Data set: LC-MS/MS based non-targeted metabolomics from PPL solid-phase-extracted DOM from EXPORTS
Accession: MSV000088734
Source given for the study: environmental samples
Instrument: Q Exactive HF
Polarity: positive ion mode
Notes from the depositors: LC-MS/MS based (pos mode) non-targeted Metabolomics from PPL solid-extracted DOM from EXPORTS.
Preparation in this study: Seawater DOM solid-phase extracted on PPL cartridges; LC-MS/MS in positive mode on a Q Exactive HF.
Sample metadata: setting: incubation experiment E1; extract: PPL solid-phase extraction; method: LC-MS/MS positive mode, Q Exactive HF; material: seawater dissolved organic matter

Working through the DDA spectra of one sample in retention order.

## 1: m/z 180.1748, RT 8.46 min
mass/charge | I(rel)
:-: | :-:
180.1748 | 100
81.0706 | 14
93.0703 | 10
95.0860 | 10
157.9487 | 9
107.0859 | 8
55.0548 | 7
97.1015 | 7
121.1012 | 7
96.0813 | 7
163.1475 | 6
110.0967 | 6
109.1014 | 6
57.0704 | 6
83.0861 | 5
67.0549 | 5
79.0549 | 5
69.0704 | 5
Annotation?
Main product ions: 95.0860 C7H11+, 93.0703 C7H9+, 81.0706 C6H9+. Ion formula C12H22N+; adduct and structure open. May be an in-source fragment. Estimated probability 1.00.

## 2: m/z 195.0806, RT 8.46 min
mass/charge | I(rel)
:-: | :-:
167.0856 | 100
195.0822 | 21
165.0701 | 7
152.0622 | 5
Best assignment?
Ion formula C14H11O+; adduct and structure open. Estimated probability 1.00.

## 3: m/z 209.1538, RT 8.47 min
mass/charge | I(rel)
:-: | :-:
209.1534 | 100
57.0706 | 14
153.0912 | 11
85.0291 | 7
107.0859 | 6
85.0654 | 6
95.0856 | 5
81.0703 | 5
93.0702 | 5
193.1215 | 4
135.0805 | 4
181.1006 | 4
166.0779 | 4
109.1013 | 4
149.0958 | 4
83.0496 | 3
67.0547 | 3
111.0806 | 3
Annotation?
Assigned ions: 153.0912 C9H13O2+, 57.0706 C4H9+. Ion formula C13H21O2+; adduct and structure open. Estimated probability 1.00.

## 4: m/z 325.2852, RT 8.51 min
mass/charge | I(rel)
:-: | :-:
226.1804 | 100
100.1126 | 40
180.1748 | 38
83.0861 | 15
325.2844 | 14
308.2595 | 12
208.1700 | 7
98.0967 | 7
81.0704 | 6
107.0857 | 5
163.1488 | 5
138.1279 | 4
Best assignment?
Assigned ions: 226.1804 C13H24NO2+, 100.1126 C6H14N+. Ion formula C19H37N2O2+; adduct and structure open. Estimated probability 0.98.

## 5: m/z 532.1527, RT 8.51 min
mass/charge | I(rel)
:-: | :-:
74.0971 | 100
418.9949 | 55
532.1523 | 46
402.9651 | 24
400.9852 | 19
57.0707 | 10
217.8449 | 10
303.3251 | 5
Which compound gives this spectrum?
No annotation.

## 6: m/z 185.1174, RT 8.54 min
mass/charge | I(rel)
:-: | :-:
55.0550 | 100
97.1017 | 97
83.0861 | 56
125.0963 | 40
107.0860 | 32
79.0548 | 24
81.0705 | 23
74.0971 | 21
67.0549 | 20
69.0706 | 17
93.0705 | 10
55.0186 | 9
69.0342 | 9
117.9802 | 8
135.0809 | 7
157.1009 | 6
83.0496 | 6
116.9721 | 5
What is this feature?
Peaks explained: 125.0963 C8H13O+, 107.0860 C8H11+, 97.1017 C7H13+, 83.0861 C6H11+, 79.0548 C6H7+, 55.0550 C4H7+. Ion formula C10H17O3+; adduct and structure open. Estimated probability 1.00.
Possible structures for C10H18O4 [M+H-H2O]+ (probability): COC(=O)CCCCCCCC(=O)O 0.22; Sebacic acid, O=C(O)CCCCCCCCC(=O)O 0.04; not listed 0.74

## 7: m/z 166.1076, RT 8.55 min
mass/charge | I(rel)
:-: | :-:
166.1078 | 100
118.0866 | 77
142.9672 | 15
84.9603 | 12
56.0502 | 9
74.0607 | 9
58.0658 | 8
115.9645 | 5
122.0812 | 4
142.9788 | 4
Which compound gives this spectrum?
Ion formula C6H16NO4+; adduct and structure open. Estimated probability 0.93.
Possible structures for C6H15NO4 [M+H]+ (probability): 2-hydroxy-N,N-bis(2-hydroxyethyl)ethanamine oxide, [O-][N+](CCO)(CCO)CCO 0.48; not listed 0.52

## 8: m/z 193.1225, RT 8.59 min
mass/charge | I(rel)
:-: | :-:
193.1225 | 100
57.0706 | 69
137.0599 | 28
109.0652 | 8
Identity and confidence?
Peaks explained: 137.0599 C8H9O2+, 109.0652 C7H9O+, 57.0706 C4H9+. C12H17O2+; most likely C12H16O2 as [M+H]+. No structure assigned. Likely class: Benzene and substituted derivatives. Estimated probability 0.97.
Possible structures for C12H16O2 [M+H]+ (probability): 3-tert-butyl-4-methoxybenzaldehyde, COc1ccc(C=O)cc1C(C)(C)C 0.10; 5-tert-butyl-2-methoxybenzaldehyde, COc1ccc(C(C)(C)C)cc1C=O 0.05; not listed 0.85

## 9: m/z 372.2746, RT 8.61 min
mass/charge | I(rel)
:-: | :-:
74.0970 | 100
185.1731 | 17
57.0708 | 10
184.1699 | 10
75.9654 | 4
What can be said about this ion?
Assigned ions: 184.1699 C11H22NO+, 74.0970 C4H12N+, 57.0708 C4H9+. Ion formula C20H38NO5+; adduct and structure open. Estimated probability 0.98.

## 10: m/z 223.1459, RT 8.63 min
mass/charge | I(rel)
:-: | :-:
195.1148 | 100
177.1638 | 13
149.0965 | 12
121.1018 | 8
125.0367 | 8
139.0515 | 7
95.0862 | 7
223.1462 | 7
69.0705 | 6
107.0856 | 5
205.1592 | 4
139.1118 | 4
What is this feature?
Fragment formulas: 195.1148 C8H20O3P+, 139.0515 C4H12O3P+, 125.0367 C3H10O3P+, 121.1018 C9H13+. C10H24O3P+; most likely C10H23O3P as [M+H]+. No structure assigned. Likely class: Organic phosphonic acids and derivatives. Estimated probability 0.94.
Possible structures for C10H23O3P [M+H]+ (probability): ethoxy(octyl)phosphinic acid, CCCCCCCCP(=O)(O)OCC 0.34; not listed 0.66

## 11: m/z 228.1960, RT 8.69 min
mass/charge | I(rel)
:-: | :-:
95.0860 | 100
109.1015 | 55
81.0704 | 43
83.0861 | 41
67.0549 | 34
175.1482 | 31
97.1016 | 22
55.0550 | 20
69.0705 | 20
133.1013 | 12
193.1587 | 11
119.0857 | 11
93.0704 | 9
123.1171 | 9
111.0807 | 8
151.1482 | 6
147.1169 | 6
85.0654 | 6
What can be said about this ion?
Ion formula C13H26NO2+; adduct and structure open. Likely class: Fatty Acyls. Estimated probability 1.00.

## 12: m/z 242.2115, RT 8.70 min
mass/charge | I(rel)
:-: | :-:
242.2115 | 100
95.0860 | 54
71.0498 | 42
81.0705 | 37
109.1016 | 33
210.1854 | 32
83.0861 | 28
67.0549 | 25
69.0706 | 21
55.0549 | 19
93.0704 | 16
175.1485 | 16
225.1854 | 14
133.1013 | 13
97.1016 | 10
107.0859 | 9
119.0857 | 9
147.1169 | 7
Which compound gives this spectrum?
Ion formula C14H28NO2+; adduct and structure open. Estimated probability 1.00.

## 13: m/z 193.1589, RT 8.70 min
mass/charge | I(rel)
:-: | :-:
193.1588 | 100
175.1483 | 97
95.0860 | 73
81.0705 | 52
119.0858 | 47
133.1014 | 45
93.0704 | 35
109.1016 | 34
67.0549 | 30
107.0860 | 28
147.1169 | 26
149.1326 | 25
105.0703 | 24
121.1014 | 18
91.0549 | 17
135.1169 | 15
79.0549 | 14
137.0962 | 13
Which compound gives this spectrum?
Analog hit: 12-Hydroxy lauric acid | O=C(O)CCCCCCCCCCCO | [M+H-2H2O]+ | delta +12.0000 | +C. 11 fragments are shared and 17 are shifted. Ion formula C13H21O+.

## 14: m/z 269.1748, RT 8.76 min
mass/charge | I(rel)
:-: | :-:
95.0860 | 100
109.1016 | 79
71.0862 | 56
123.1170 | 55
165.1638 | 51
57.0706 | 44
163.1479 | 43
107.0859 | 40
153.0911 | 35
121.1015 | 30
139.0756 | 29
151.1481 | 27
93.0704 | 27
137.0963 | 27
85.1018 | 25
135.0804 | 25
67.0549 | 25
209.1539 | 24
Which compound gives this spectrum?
Ion formula C15H25O4+; adduct and structure open. Estimated probability 0.99.

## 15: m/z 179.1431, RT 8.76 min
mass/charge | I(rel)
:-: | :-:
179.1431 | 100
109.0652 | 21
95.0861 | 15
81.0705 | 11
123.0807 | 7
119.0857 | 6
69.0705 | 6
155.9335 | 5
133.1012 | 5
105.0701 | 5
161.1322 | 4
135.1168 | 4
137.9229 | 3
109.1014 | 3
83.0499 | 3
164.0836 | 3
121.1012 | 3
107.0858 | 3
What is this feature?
Ion formula C12H19O+; adduct and structure open. Estimated probability 1.00.

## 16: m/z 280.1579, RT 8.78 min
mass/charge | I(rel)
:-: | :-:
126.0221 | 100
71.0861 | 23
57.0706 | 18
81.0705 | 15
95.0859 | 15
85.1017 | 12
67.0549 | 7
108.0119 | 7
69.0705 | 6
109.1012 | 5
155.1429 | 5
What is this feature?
Main product ions: 126.0221 C2H8NO3S+, 95.0859 C7H11+, 85.1017 C6H13+, 81.0705 C6H9+, 71.0861 C5H11+, 57.0706 C4H9+. C12H26NO4S+; most likely C12H25NO4S as [M+H]+. No structure assigned. Likely class: Fatty Acyls. Estimated probability 0.96.

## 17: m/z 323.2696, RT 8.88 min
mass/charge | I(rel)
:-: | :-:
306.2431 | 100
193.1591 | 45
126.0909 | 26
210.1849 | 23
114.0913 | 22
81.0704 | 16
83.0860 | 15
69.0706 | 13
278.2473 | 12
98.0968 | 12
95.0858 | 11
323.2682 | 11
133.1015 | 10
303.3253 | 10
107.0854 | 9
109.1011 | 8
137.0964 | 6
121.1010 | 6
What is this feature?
Assigned ions: 306.2431 C19H32NO2+, 193.1591 C13H21O+, 126.0909 C7H12NO+, 114.0913 C6H12NO+. Ion formula C19H35N2O2+; adduct and structure open. Estimated probability 0.96.

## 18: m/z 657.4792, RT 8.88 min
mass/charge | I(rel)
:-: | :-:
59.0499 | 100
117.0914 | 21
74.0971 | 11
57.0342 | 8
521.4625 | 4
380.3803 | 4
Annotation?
Peaks explained: 117.0914 C6H13O2+, 59.0499 C3H7O+, 57.0342 C3H5O+. Best structure, with high confidence: PPG (11), CC(O)COC(C)COC(C)COC(C)COC(C)COC(C)COC(C)COC(C)COC(C)COC(C)COC(C)CO (C33H68O12, [M+H]+). Likely class: Organooxygen compounds. Estimated probability 0.96.
Possible structures for C33H68O12 [M+H]+ (probability): PPG (11), CC(O)COC(C)COC(C)COC(C)COC(C)COC(C)COC(C)COC(C)COC(C)COC(C)COC(C)CO 0.96; not listed 0.04

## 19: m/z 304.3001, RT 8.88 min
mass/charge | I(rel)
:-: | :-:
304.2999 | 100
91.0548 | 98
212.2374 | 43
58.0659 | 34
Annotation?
Benzododecinium, CCCCCCCCCCCC[N+](C)(C)Cc1ccccc1 or a close isomer (C21H38N, [M]+). Likely class: Benzene and substituted derivatives. Estimated probability 0.97.
Possible structures for C21H38N [M]+ (probability): Benzododecinium, CCCCCCCCCCCC[N+](C)(C)Cc1ccccc1 0.97; not listed 0.03

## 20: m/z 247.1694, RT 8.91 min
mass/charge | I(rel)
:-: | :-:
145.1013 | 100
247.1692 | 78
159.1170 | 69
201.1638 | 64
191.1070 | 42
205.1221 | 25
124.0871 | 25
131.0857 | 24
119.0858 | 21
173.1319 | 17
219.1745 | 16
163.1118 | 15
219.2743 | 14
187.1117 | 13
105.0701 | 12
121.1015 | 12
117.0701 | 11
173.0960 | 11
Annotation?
Ion formula C16H23O2+; adduct and structure open. Estimated probability 1.00.

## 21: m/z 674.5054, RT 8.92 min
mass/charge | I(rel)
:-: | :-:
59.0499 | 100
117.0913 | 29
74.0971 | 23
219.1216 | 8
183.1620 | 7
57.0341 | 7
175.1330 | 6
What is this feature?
Fragment formulas: 175.1330 C9H19O3+, 117.0913 C6H13O2+, 59.0499 C3H7O+, 57.0341 C3H5O+. Ion formula C33H72NO12+; adduct and structure open. Likely class: Organooxygen compounds. Estimated probability 0.97.

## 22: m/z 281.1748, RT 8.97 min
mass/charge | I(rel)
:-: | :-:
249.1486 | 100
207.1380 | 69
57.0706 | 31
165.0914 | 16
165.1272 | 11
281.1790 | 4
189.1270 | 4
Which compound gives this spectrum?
Main product ions: 249.1486 C15H21O3+, 207.1380 C13H19O2+, 165.1272 C11H17O+, 165.0914 C10H13O2+, 57.0706 C4H9+. Ion formula C16H25O4+; adduct and structure open. Estimated probability 1.00.

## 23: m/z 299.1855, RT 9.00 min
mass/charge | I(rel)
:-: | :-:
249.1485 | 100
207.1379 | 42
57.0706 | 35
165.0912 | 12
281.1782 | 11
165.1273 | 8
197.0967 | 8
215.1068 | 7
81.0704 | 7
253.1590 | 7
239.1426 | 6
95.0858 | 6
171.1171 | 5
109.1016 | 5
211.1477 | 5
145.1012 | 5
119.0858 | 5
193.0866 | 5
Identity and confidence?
C16H27O5+; most likely C16H26O5 as [M+H]+. No structure assigned. Estimated probability 0.90.

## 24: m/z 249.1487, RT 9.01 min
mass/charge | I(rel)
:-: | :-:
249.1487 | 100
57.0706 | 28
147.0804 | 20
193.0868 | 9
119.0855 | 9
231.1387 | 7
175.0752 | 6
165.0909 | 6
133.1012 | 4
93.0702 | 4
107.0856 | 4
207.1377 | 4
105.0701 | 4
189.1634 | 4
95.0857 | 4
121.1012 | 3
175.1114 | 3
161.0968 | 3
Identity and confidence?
Ion formula C15H21O3+; adduct and structure open. Estimated probability 1.00.

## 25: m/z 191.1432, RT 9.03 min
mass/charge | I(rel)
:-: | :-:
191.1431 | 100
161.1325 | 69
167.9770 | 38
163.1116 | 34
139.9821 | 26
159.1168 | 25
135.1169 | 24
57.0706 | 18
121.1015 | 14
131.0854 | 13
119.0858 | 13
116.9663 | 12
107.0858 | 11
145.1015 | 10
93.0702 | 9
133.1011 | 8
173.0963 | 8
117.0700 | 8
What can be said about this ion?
Assigned ions: 163.1116 C11H15O+, 161.1325 C12H17+. Ion formula C13H19O+; adduct and structure open. May be an in-source fragment. Estimated probability 1.00.

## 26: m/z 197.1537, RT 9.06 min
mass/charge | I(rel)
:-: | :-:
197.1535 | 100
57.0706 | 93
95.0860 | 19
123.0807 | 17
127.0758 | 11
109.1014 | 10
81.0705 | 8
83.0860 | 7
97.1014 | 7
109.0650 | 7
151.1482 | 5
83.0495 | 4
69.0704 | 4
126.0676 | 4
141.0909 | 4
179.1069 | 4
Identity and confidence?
Fragments: 123.0807 C8H11O+, 95.0860 C7H11+, 57.0706 C4H9+. C12H21O2+; most likely C12H20O2 as [M+H]+. No structure assigned. Estimated probability 0.95.

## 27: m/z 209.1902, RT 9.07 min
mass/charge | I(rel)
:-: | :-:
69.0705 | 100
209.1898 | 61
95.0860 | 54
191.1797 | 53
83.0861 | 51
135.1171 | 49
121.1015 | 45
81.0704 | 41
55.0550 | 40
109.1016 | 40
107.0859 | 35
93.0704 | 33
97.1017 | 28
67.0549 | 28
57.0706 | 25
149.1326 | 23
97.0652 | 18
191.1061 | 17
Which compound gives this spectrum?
Ion formula C14H25O+; adduct and structure open. Likely class: Fatty Acyls. Estimated probability 1.00.

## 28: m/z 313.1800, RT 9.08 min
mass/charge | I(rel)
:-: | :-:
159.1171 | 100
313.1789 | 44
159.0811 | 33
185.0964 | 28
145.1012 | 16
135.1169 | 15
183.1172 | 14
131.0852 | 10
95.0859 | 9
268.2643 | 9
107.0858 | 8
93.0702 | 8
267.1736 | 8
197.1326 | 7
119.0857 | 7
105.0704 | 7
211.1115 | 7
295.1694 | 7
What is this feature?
Fragment formulas: 185.0964 C13H13O+, 159.1171 C12H15+, 159.0811 C11H11O+. Ion formula C20H25O3+; adduct and structure open. Estimated probability 1.00.

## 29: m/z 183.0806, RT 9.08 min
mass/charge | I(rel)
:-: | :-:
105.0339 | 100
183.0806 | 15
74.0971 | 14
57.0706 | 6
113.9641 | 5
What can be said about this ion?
Best structure, with high confidence: Benzophenone, O=C(c1ccccc1)c1ccccc1 (C13H10O, [M+H]+). Likely class: Benzene and substituted derivatives. Estimated probability 0.96.
Possible structures for C13H10O [M+H]+ (probability): Benzophenone, O=C(c1ccccc1)c1ccccc1 0.96; not listed 0.04
